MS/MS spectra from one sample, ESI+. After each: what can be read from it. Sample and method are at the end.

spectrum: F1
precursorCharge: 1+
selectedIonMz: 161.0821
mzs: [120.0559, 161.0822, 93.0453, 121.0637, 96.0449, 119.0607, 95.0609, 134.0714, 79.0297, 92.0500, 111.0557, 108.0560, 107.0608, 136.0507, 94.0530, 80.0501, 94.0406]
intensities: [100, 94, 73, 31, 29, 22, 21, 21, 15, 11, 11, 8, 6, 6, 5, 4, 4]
assignment: ["C6H6N3+ (loss of C2H3N)", "C8H9N4+ (precursor)", "C5H5N2+ (loss of C3H4N2)", "C6H7N3+•", null, "C7H7N2+ (loss of CH2N2)", "C5H7N2+ (loss of C3H2N2)", "C7H8N3+ (loss of HCN)", "C4H3N2+ (loss of C4H6N2)", "C6H6N+ (loss of C2H3N3)", null, "C5H6N3+ (loss of C3H3N)", "C6H7N2+ (loss of C2H2N2)", null, null, "C5H6N+ (loss of C3H3N3)", "C4H4N3+ (loss of C4H5N)"]
Assignment: Ion formula C8H9N4+; adduct and structure open. (p = 1.00). RT 8 s.

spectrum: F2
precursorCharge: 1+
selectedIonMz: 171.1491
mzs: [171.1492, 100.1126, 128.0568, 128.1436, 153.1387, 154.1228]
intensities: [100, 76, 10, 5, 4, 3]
assignment: ["C9H19N2O+ (precursor)", "C6H14N+ (loss of C3H5NO)", null, "C8H18N+ (loss of HNCO)", "C9H17N2+ (loss of H2O)", "C9H16NO+ (loss of NH3)"]
Assignment: Ion C9H19N2O+, likely [M+H]+ of C9H18N2O; structure open. (p = 0.95). RT 18 s.
Structure candidates for C9H18N2O [M+H]+, most likely first: 2-amino-N-cyclohexylpropanamide, CC(N)C(=O)NC1CCCCC1 28%; something else 72%

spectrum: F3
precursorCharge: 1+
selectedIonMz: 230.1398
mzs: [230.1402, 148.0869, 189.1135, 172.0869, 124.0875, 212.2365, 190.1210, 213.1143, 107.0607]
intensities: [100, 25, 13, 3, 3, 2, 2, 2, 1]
assignment: ["C12H16N5+ (precursor)", "C8H10N3+ (loss of C4H6N2)", "C10H13N4+ (loss of C2H3N)", "C10H10N3+ (loss of C2H6N2)", "C6H10N3+ (loss of C6H6N2)", null, null, "C12H13N4+ (loss of NH3)", "C6H7N2+ (loss of C6H9N3)"]
Assignment: Ion formula C12H16N5+; adduct and structure open. (p = 1.00). RT 26 s.

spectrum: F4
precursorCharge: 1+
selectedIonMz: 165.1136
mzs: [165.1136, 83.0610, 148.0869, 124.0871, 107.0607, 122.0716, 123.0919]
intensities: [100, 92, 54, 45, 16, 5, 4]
assignment: ["C8H13N4+ (precursor)", "C4H7N2+ (loss of C4H6N2)", "C8H10N3+ (loss of NH3)", "C6H10N3+ (loss of C2H3N)", "C6H7N2+ (loss of C2H6N2)", "C6H8N3+ (loss of C2H5N)", "C7H11N2+ (loss of CH2N2)"]
Assignment: Ion formula C8H13N4+; adduct and structure open. (p = 1.00). RT 30 s.

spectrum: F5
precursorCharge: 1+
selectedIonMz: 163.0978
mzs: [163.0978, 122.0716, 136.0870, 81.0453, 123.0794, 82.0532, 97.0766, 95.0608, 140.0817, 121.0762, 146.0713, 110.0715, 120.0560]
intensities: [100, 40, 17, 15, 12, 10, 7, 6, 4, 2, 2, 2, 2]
assignment: ["C8H11N4+ (precursor)", "C6H8N3+ (loss of C2H3N)", "C7H10N3+ (loss of HCN)", "C4H5N2+ (loss of C4H6N2)", "C6H9N3+•", null, "C5H9N2+ (loss of C3H2N2)", "C5H7N2+ (loss of C3H4N2)", null, "C7H9N2+ (loss of CH2N2)", "C8H8N3+ (loss of NH3)", "C5H8N3+ (loss of C3H3N)", "C6H6N3+ (loss of C2H5N)"]
Assignment: Ion formula C8H11N4+; adduct and structure open. (p = 1.00). RT 35 s.

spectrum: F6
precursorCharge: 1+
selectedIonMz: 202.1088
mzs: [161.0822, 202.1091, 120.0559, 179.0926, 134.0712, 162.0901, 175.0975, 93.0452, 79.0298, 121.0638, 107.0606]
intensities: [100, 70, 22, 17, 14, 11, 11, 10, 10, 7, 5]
assignment: ["C8H9N4+ (loss of C2H3N)", "C10H12N5+ (precursor)", "C6H6N3+ (loss of C4H6N2)", null, "C7H8N3+ (loss of C3H4N2)", "C8H10N4+•", null, "C5H5N2+ (loss of C5H7N3)", "C4H3N2+ (loss of C6H9N3)", null, "C6H7N2+ (loss of C4H5N3)"]
Assignment: Ion formula C10H12N5+; adduct and structure open. (p = 0.99). RT 37 s.

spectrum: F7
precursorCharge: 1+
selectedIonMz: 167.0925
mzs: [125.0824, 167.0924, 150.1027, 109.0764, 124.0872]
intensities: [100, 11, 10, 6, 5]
assignment: ["C5H9N4+ (loss of C2H2O)", "C7H11N4O+ (precursor)", null, "C6H9N2+ (loss of CH2N2O)", "C6H10N3+ (loss of HNCO)"]
Assignment: Ion C7H11N4O+, likely [M+H]+ of C7H10N4O; structure open. (p = 0.94). RT 38 s.
Structure candidates for C7H10N4O [M+H]+, most likely first: CC(=O)Nc1nc(C)nc(C)n1 (in silico) 6%; CC(=O)Nc1nnc(C)c(C)n1 (in silico) 5%; N-[6-(methylamino)pyrimidin-4-yl]acetamide, CNc1cc(NC(C)=O)ncn1 4%; something else 85%

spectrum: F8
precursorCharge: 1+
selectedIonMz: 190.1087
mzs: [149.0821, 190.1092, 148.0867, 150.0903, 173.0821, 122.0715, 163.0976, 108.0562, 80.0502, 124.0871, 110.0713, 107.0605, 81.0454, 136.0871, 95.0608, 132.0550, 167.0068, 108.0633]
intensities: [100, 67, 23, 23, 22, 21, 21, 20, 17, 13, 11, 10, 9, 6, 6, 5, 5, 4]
assignment: ["C7H9N4+ (loss of C2H3N)", "C9H12N5+ (precursor)", "C8H10N3+ (loss of CH2N2)", "C7H10N4+•", "C9H9N4+ (loss of NH3)", "C6H8N3+ (loss of C3H4N2)", "C8H11N4+ (loss of HCN)", "C5H6N3+ (loss of C4H6N2)", "C5H6N+ (loss of C4H6N4)", "C6H10N3+ (loss of C3H2N2)", "C5H8N3+ (loss of C4H4N2)", "C6H7N2+ (loss of C3H5N3)", "C4H5N2+ (loss of C5H7N3)", "C7H10N3+ (loss of C2H2N2)", "C5H7N2+ (loss of C4H5N3)", null, null, null]
Assignment: Ion formula C9H12N5+; adduct and structure open. (p = 0.99). RT 38 s.

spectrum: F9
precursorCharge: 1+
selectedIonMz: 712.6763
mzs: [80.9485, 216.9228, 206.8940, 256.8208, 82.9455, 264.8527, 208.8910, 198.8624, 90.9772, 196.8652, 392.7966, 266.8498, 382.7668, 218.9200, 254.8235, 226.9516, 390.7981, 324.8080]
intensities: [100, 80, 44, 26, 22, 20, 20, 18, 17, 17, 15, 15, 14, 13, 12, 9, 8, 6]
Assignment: No annotation. RT 44 s.

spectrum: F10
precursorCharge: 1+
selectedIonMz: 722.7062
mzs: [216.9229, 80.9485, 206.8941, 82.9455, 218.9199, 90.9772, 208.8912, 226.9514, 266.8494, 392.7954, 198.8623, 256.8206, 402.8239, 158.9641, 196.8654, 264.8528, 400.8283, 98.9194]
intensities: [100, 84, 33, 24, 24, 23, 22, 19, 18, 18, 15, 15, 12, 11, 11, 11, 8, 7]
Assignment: Unassigned. RT 44 s.

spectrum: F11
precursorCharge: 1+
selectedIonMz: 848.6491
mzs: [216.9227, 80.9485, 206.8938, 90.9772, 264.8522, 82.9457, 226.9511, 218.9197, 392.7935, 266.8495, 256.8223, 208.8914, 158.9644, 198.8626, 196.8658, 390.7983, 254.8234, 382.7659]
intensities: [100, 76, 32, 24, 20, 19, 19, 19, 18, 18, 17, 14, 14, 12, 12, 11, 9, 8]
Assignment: Unassigned. RT 45 s.

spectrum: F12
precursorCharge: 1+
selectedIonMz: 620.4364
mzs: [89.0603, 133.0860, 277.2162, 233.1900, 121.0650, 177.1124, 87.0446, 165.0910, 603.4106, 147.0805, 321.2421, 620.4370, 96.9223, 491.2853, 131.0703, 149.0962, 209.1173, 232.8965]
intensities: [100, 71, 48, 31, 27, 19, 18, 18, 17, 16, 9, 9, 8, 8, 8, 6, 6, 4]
assignment: ["C4H9O2+", "C6H13O3+", null, "C16H25O+", "C8H9O+", "C8H17O4+", "C4H7O2+", "C10H13O2+", null, "C10H11O+", null, "C32H62NO10+ (precursor)", null, null, "C6H11O3+", "C10H13O+", "C12H17O3+", null]
Assignment: Ion C32H62NO10+, likely [M+NH4]+ of C32H58O10; structure open. (p = 0.98). RT 51 s.
Structure candidates for C32H58O10 [M+NH4]+, most likely first: Igepal CA, CC(C)(C)CC(C)(C)c1ccc(OCCOCCOCCOCCOCCOCCOCCOCCOCCO)cc1 48%; CCCCCCCCc1ccc(OCCOCCOCCOCCOCCOCCOCCOCCOCCO)cc1 10%; something else 42%

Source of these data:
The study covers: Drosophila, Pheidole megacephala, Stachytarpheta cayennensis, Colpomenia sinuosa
Mass spectrometer: Q Exactive
Preparation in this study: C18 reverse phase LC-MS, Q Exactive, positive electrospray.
Sample: method: C18 reverse phase, positive mode, Q Exactive; latitude and longitude as deposited: 21.64 N, 158.07 W; extract: methanol-water (7:3)
Data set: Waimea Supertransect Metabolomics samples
